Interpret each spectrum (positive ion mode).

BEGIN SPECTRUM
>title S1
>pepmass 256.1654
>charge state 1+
70.8967,40
84.0810,53 [C5H10N+]
112.0760,47 [C6H10NO+]
127.0867,71 [C6H11N2O+]
197.1288,49 [C10H17N2O2+ loss of C2H5NO]
211.1441,100 [C11H19N2O2+ loss of CH3NO]
END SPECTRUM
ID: Ion formula probably C12H22N3O3+. It comes off at 17.1 min. Energy setting: 50.

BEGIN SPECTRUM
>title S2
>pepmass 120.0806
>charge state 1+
42.0337,1
56.0494,31 [C3H6N+ loss of C5H4]
57.0335,3
74.0600,31
76.9267,1
77.0386,3 [C6H5+ loss of C2H5N]
84.0441,3
91.0542,5 [C7H7+ loss of CH3N]
93.0700,9 [C7H9+ loss of HCN]
95.0499,1
102.0550,7
103.0541,48 [C8H7+ loss of NH3]
105.0448,1
118.0665,1
120.0807,100 [C8H10N+ precursor]
END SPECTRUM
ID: Ion formula C8H10N+; adduct and structure open. May be an in-source fragment. It comes off at 17.1 min. Energy setting: 50.

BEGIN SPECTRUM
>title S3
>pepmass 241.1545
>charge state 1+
69.0703,14 [C5H9+]
70.0650,34 [C4H8N+]
72.0808,100 [C4H10N+]
82.0648,25 [C5H8N+]
86.0966,59 [C5H12N+]
98.0214,19
241.1550,36 [C12H21N2O3+ precursor]
END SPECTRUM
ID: Ion formula C12H21N2O3+; adduct and structure open. Likely class: Carboxylic acids and derivatives. It comes off at 17.1 min. Energy setting: 50.

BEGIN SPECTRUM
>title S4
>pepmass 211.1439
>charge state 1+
53.8963,12
70.0651,100 [C4H8N+]
72.0807,29 [C4H10N+]
86.0965,19 [C5H12N+]
98.0600,97 [C5H8NO+]
111.0553,23 [C5H7N2O+]
169.0580,11
211.1433,17 [C11H19N2O2+ precursor]
END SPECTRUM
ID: Ion formula C11H19N2O2+; adduct and structure open. Likely class: Carboxylic acids and derivatives. It comes off at 17.1 min. Energy setting: 50.

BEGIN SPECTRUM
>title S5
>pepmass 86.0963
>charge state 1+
41.0385,12 [C3H5+ loss of C2H7N]
42.0337,1
43.0542,12 [C3H7+ loss of C2H5N]
44.0494,40 [C2H6N+ loss of C3H6]
57.0572,2
58.0650,2 [C3H8N+ loss of C2H4]
64.0367,1
69.0335,2
69.0699,16 [C5H9+ loss of NH3]
86.0964,100 [C5H12N+ precursor]
END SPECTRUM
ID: Ion formula C5H12N+; adduct and structure open. May be an in-source fragment. It comes off at 17.1 min. Energy setting: 50.

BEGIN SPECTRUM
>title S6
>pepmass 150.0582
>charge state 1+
56.0494,100 [C3H6N+ loss of C2H6O2S]
61.0106,64 [C2H5S+ loss of C3H7NO2]
74.0234,6 [C2H4NO2+ loss of C3H8S]
87.0264,11 [C4H7S+ loss of CH5NO2]
102.0553,9 [C4H8NO2+ loss of CH4S]
104.0528,38 [C4H10NS+ loss of CH2O2]
133.0316,22 [C5H9O2S+ loss of NH3]
END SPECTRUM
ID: Putatively Methionine (C5H11NO2S, [M+H]+): CSCCC(N)C(=O)O. Class: Organic acids and derivatives > Carboxylic acids and derivatives. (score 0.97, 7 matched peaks). It comes off at 17.1 min. Energy setting: 50.

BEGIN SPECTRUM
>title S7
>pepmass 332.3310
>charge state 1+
58.0651,41 [C3H8N+]
91.0542,100 [C7H7+]
121.8406,2
148.1564,2
240.2692,21 [C16H34N+ loss of C7H8]
332.3314,32 [C23H42N+ precursor]
END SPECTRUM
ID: Ion formula C23H42N+; adduct and structure open. Likely class: Benzene and substituted derivatives. It comes off at 17.1 min. Energy setting: 50.

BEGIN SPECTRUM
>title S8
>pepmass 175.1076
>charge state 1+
58.9241,17
70.0651,26 [C4H8N+]
84.0808,88 [C5H10N+ loss of C2H5NO3]
112.0756,100 [C6H10NO+ loss of CH5NO2]
END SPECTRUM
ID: Ion formula C7H15N2O3+; adduct and structure open. Likely class: Carboxylic acids and derivatives. It comes off at 17.1 min. Energy setting: 50.
Ranked candidates for C7H14N2O3 [M+H]+: N-epsilon-Formyl-L-lysine, NC(CCCCNC=O)C(=O)O, p=0.20; not listed, p=0.80

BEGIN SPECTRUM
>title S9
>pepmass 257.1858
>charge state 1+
70.0651,20 [C4H8N+]
77.0279,5
84.0812,5 [C5H10N+]
98.0601,46 [C5H8NO+]
98.0964,100 [C6H12N+]
112.8592,5
159.9188,5
240.8552,4
257.1856,5 [C13H25N2O3+ precursor]
END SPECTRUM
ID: Ion formula C13H25N2O3+; adduct and structure open. It comes off at 17.1 min. Energy setting: 50.

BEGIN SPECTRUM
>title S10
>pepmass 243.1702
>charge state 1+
51.0535,9
70.0651,26 [C4H8N+]
84.0445,10 [C4H6NO+]
84.0808,37 [C5H10N+]
86.0967,24 [C5H12N+]
98.0602,46 [C5H8NO+]
98.0964,100 [C6H12N+]
124.0133,9
126.0549,16 [C6H8NO2+]
197.1282,13 [C10H17N2O2+ loss of C2H6O]
END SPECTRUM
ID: Ion formula C12H23N2O3+; adduct and structure open. It comes off at 17.1 min. Energy setting: 50.

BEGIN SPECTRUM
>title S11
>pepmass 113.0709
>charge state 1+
44.0495,100 [C2H6N+ loss of C3H3NO]
57.8965,21
89.9719,24
113.0716,46 [C5H9N2O+ precursor]
END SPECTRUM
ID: Ion formula C5H9N2O+; adduct and structure open. It comes off at 17.1 min. Energy setting: 50.

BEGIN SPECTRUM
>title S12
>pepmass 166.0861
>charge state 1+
93.0699,3 [C7H9+ loss of C2H3NO2]
103.0542,16 [C8H7+ loss of CH5NO2]
107.0491,3 [C7H7O+ loss of C2H5NO]
120.0807,100 [C8H10N+ loss of CH2O2]
131.0495,3 [C9H7O+ loss of H2O + NH3]
END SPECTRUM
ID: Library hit: Phenylalanine; C9H11NO2; [M+H]+; NC(Cc1ccccc1)C(=O)O. Stereochemistry is not determined. It comes off at 17.2 min. Energy setting: 50.

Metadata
Instrument: Thermo Orbitrap Exploris 240
This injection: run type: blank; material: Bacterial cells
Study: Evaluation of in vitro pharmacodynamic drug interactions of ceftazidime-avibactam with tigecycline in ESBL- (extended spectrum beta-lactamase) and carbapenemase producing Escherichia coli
